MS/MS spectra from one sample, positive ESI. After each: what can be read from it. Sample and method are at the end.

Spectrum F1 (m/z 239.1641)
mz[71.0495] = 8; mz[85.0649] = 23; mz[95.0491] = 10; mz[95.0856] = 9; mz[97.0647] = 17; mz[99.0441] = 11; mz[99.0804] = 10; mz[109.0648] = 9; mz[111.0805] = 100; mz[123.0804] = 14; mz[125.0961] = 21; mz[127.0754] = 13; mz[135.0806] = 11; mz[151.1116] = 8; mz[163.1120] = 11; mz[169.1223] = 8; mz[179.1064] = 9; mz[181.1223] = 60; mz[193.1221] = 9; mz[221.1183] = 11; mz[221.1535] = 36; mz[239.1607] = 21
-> Ion formula C14H23O3+; adduct and structure open. Elutes at 155 s.
Peak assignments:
- m/z 71.0495 C4H7O+
- m/z 85.0649 C5H9O+
- m/z 95.0491 C6H7O+
- m/z 95.0856 C7H11+
- m/z 97.0647 C6H9O+
- m/z 99.0441 C5H7O2+
- m/z 99.0804 C6H11O+
- m/z 109.0648 C7H9O+
- m/z 111.0805 C7H11O+
- m/z 127.0754 C7H11O2+
- m/z 135.0806 C9H11O+
- m/z 151.1116 C10H15O+ (C4H8O2 lost)
- m/z 163.1120 C11H15O+ (C3H8O2 lost)
- m/z 169.1223 C10H17O2+ (C4H6O lost)
- m/z 179.1064 C11H15O2+ (C3H8O lost)
- m/z 181.1223 C11H17O2+ (C3H6O lost)
- m/z 193.1221 C12H17O2+ (C2H6O lost)
- m/z 221.1535 C14H21O2+ (H2O lost)

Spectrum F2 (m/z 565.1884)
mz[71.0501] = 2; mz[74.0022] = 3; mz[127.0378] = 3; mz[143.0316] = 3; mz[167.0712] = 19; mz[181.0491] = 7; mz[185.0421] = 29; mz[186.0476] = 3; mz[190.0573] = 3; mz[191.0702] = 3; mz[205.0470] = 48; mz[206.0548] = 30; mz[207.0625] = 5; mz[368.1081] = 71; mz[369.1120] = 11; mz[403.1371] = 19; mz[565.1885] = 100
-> Likely formula C25H34O13 ([M+Na]+, ion C25H34NaO13+). Elutes at 156 s.
Peak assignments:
- m/z 167.0712 C9H11O3+
- m/z 181.0491 C9H9O4+
- m/z 185.0421 C6H10NaO5+
- m/z 191.0702 C11H11O3+
- m/z 205.0470 C9H10NaO4+
- m/z 206.0548 C9H11NaO4+•
- m/z 207.0625 C9H12NaO4+
- m/z 368.1081 C15H21NaO9+•
- m/z 403.1371 C19H24NaO8+
- m/z 565.1885 C25H34NaO13+ precursor

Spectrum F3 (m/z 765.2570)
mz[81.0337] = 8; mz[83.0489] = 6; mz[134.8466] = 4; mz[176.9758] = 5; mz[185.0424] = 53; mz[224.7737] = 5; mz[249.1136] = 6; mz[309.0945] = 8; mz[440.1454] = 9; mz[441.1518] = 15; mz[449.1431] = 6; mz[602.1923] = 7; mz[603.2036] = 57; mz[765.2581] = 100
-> Tentative: Eleutheroside E (C34H46O18, [M+Na]+), COc1cc(C2OCC3C(c4cc(OC)c(OC5OC(CO)C(O)C(O)C5O)c(OC)c4)OCC23)cc(OC)c1OC1OC(CO)C(O)C(O)C1O, or a close isomer. (Lignans, neolignans and related compounds > Lignan glycosides). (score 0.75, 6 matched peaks). Elutes at 167 s.
Peak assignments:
- m/z 185.0424 C6H10NaO5+
- m/z 441.1518 C22H26NaO8+
- m/z 603.2036 C28H36NaO13+
- m/z 765.2581 C34H46NaO18+ precursor

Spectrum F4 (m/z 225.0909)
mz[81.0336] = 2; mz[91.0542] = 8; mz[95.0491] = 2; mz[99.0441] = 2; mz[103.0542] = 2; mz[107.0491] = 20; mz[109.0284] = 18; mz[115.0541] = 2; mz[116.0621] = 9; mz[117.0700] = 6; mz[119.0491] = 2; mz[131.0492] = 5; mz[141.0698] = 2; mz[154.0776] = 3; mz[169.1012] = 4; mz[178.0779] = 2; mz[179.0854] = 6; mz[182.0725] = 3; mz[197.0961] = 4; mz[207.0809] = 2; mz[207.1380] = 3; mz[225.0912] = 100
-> Ion formula C15H13O2+; adduct and structure open. Elutes at 168 s.
Peak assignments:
- m/z 81.0336 C5H5O+
- m/z 91.0542 C7H7+
- m/z 95.0491 C6H7O+
- m/z 99.0441 C5H7O2+
- m/z 103.0542 C8H7+
- m/z 107.0491 C7H7O+
- m/z 109.0284 C6H5O2+
- m/z 115.0541 C9H7+
- m/z 116.0621 C9H8+•
- m/z 117.0700 C9H9+
- m/z 119.0491 C8H7O+
- m/z 131.0492 C9H7O+ (C6H6O lost)
- m/z 141.0698 C11H9+ (C4H4O2 lost)
- m/z 154.0776 C12H10+•
- m/z 169.1012 C13H13+ (C2O2 lost)
- m/z 179.0854 C14H11+ (CH2O2 lost)
- m/z 182.0725 C13H10O+•
- m/z 197.0961 C14H13O+ (CO lost)
- m/z 207.0809 C15H11O+ (H2O lost)
- m/z 225.0912 C15H13O2+ precursor

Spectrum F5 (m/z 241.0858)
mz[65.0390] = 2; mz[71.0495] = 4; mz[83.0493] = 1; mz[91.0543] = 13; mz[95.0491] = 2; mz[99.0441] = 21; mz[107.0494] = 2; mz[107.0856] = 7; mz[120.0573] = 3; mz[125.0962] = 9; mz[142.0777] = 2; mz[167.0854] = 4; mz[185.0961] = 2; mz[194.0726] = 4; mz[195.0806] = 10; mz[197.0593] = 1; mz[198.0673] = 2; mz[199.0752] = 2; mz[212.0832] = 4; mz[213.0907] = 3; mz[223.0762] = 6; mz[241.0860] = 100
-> Ion formula C15H13O3+; adduct and structure open. Elutes at 169 s.
Peak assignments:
- m/z 65.0390 C5H5+
- m/z 71.0495 C4H7O+
- m/z 83.0493 C5H7O+
- m/z 91.0543 C7H7+
- m/z 95.0491 C6H7O+
- m/z 99.0441 C5H7O2+
- m/z 107.0494 C7H7O+
- m/z 120.0573 C8H8O+•
- m/z 167.0854 C13H11+ (C2H2O3 lost)
- m/z 185.0961 C13H13O+ (C2O2 lost)
- m/z 194.0726 C14H10O+•
- m/z 195.0806 C14H11O+ (CH2O2 lost)
- m/z 197.0593 C13H9O2+ (C2H4O lost)
- m/z 198.0673 C13H10O2+•
- m/z 199.0752 C13H11O2+ (C2H2O lost)
- m/z 212.0832 C14H12O2+•
- m/z 213.0907 C14H13O2+ (CO lost)
- m/z 223.0762 C15H11O2+ (H2O lost)
- m/z 241.0860 C15H13O3+ precursor

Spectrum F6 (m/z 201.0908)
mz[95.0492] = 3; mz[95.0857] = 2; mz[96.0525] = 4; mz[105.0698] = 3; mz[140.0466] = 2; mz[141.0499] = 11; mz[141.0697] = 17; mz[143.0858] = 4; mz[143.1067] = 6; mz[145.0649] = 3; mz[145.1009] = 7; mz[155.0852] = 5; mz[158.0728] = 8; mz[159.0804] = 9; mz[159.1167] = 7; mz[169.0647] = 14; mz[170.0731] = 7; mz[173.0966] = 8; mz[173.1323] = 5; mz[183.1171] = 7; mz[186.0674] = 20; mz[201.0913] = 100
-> Ion formula C13H13O2+; adduct and structure open. Elutes at 169 s.
Peak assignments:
- m/z 95.0492 C6H7O+
- m/z 105.0698 C8H9+ (C5H4O2 lost)
- m/z 141.0697 C11H9+ (C2H4O2 lost)
- m/z 143.0858 C11H11+ (C2H2O2 lost)
- m/z 145.0649 C10H9O+ (C3H4O lost)
- m/z 145.1009 C11H13+ (C2O2 lost)
- m/z 155.0852 C12H11+ (CH2O2 lost)
- m/z 158.0728 C11H10O+•
- m/z 159.0804 C11H11O+ (C2H2O lost)
- m/z 169.0647 C12H9O+ (CH4O lost)
- m/z 170.0731 C12H10O+•
- m/z 173.0966 C12H13O+ (CO lost)
- m/z 186.0674 C12H10O2+•
- m/z 201.0913 C13H13O2+ precursor

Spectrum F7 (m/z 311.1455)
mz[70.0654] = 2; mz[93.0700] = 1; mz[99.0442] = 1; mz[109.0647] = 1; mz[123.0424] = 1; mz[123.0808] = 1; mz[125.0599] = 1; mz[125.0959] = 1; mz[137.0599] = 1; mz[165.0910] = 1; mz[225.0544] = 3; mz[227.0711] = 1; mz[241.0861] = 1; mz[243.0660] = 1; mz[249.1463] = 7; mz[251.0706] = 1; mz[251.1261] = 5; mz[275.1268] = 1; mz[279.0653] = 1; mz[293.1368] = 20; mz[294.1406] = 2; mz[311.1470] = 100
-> Likely formula C14H24O6 ([M+Na]+, ion C14H24NaO6+). Elutes at 170 s.
Peak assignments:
- m/z 93.0700 C7H9+
- m/z 99.0442 C5H7O2+
- m/z 109.0647 C7H9O+
- m/z 123.0424 C5H8NaO2+
- m/z 125.0599 C7H9O2+
- m/z 137.0599 C8H9O2+
- m/z 165.0910 C10H13O2+
- m/z 249.1463 C13H22NaO3+ (CH2O3 lost)
- m/z 251.1261 C12H20NaO4+ (C2H4O2 lost)
- m/z 293.1368 C14H22NaO5+ (H2O lost)
- m/z 311.1470 C14H24NaO6+ precursor

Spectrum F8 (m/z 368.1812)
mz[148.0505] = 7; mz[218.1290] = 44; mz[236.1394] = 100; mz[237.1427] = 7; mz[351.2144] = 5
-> Likely formula C17H25N3O6 ([M+H]+, ion C17H26N3O6+). Class: Pyrimidine nucleosides. Elutes at 176 s.
Peak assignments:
- m/z 148.0505 C7H6N3O+
- m/z 218.1290 C12H16N3O+
- m/z 236.1394 C12H18N3O2+
Possible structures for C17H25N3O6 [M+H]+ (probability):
- 0.15 CCCCCC(O)c1cnc2ccn(C3OC(CO)C(O)C3O)c(=O)n12 (in silico)
- 0.85 other

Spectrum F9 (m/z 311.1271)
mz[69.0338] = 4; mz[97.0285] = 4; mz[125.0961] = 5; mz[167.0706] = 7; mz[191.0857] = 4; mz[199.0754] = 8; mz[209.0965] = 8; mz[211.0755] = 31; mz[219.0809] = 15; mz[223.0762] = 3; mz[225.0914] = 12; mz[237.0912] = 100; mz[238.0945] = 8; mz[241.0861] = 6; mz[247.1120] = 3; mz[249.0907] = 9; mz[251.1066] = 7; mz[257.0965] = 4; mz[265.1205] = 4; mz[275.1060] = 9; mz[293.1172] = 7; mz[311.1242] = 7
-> Ion formula C19H19O4+; adduct and structure open. Elutes at 178 s.
Peak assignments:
- m/z 97.0285 C5H5O2+
- m/z 167.0706 C9H11O3+
- m/z 199.0754 C13H11O2+
- m/z 209.0965 C15H13O+
- m/z 211.0755 C14H11O2+
- m/z 219.0809 C16H11O+ (C3H8O3 lost)
- m/z 225.0914 C15H13O2+ (C4H6O2 lost)
- m/z 237.0912 C16H13O2+ (C3H6O2 lost)
- m/z 241.0861 C15H13O3+ (C4H6O lost)
- m/z 249.0907 C17H13O2+ (C2H6O2 lost)
- m/z 251.1066 C17H15O2+ (C2H4O2 lost)
- m/z 275.1060 C19H15O2+ (2 H2O lost)
- m/z 293.1172 C19H17O3+ (H2O lost)
- m/z 311.1242 C19H19O4+ precursor

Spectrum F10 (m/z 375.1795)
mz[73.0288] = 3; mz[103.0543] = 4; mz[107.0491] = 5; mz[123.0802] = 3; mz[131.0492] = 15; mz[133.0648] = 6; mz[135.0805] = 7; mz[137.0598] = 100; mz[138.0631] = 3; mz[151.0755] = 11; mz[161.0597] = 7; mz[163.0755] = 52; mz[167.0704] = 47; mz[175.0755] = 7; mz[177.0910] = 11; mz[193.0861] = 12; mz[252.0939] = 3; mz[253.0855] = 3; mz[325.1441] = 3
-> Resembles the [M+H-H2O]+ spectrum of Secoisolariciresinol (COc1cc(CC(CO)C(CO)Cc2ccc(O)c(OC)c2)ccc1O, m/z 345.1697); the precursor differs by +CH2O. Ion formula C21H27O6+. The formula is firmer than the structure. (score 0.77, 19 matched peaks). Elutes at 182 s.
Peak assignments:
- m/z 103.0543 C8H7+
- m/z 107.0491 C7H7O+
- m/z 131.0492 C9H7O+
- m/z 133.0648 C9H9O+
- m/z 135.0805 C9H11O+
- m/z 137.0598 C8H9O2+
- m/z 151.0755 C9H11O2+
- m/z 161.0597 C10H9O2+
- m/z 163.0755 C10H11O2+
- m/z 167.0704 C9H11O3+
- m/z 175.0755 C11H11O2+
- m/z 177.0910 C11H13O2+
- m/z 193.0861 C11H13O3+
- m/z 325.1441 C20H21O4+ (CH6O2 lost)

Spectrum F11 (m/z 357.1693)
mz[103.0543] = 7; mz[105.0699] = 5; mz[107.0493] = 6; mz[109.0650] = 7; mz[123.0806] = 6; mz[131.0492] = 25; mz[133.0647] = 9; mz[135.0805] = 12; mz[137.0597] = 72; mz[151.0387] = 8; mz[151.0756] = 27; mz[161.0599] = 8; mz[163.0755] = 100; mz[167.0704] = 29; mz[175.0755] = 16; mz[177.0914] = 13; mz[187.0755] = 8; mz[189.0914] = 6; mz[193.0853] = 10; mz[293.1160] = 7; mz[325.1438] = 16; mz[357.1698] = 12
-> Level 3: related to the [M+H-2H2O]+ ion of Secoisolariciresinol, COc1cc(CC(CO)C(CO)Cc2ccc(O)c(OC)c2)ccc1O, with +CH2O (+30.0106 Da). That gives C21H25O5+. Treat the relationship as a lead only. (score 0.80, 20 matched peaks). Elutes at 183 s.
Peak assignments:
- m/z 103.0543 C8H7+
- m/z 105.0699 C8H9+
- m/z 107.0493 C7H7O+
- m/z 109.0650 C7H9O+
- m/z 131.0492 C9H7O+
- m/z 133.0647 C9H9O+
- m/z 135.0805 C9H11O+
- m/z 137.0597 C8H9O2+
- m/z 151.0756 C9H11O2+
- m/z 161.0599 C10H9O2+
- m/z 163.0755 C10H11O2+
- m/z 167.0704 C9H11O3+
- m/z 175.0755 C11H11O2+
- m/z 177.0914 C11H13O2+
- m/z 187.0755 C12H11O2+
- m/z 189.0914 C12H13O2+
- m/z 193.0853 C11H13O3+
- m/z 325.1438 C20H21O4+ (CH4O lost)
- m/z 357.1698 C21H25O5+ precursor

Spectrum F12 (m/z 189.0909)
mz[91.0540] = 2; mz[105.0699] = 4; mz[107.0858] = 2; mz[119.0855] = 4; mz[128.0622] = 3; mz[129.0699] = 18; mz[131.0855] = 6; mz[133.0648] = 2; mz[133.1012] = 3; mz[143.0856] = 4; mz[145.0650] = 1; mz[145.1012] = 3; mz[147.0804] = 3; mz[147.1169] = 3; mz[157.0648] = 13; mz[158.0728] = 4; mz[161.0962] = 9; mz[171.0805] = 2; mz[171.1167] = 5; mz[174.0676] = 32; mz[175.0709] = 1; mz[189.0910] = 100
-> Ion formula C12H13O2+; adduct and structure open. Elutes at 186 s.
Peak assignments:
- m/z 91.0540 C7H7+ (C5H6O2 lost)
- m/z 105.0699 C8H9+ (C4H4O2 lost)
- m/z 107.0858 C8H11+ (C4H2O2 lost)
- m/z 119.0855 C9H11+ (C3H2O2 lost)
- m/z 129.0699 C10H9+ (C2H4O2 lost)
- m/z 131.0855 C10H11+ (C2H2O2 lost)
- m/z 133.0648 C9H9O+ (C3H4O lost)
- m/z 133.1012 C10H13+ (C2O2 lost)
- m/z 143.0856 C11H11+ (CH2O2 lost)
- m/z 145.0650 C10H9O+ (C2H4O lost)
- m/z 145.1012 C11H13+ (CO2 lost)
- m/z 147.0804 C10H11O+ (C2H2O lost)
- m/z 157.0648 C11H9O+ (CH4O lost)
- m/z 158.0728 C11H10O+•
- m/z 161.0962 C11H13O+ (CO lost)
- m/z 171.0805 C12H11O+ (H2O lost)
- m/z 174.0676 C11H10O2+•
- m/z 189.0910 C12H13O2+ precursor

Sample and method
MS platform: Q Exactive
Method: C18 RP-UHPLC Q Exactive positive
Run type: blank
Study: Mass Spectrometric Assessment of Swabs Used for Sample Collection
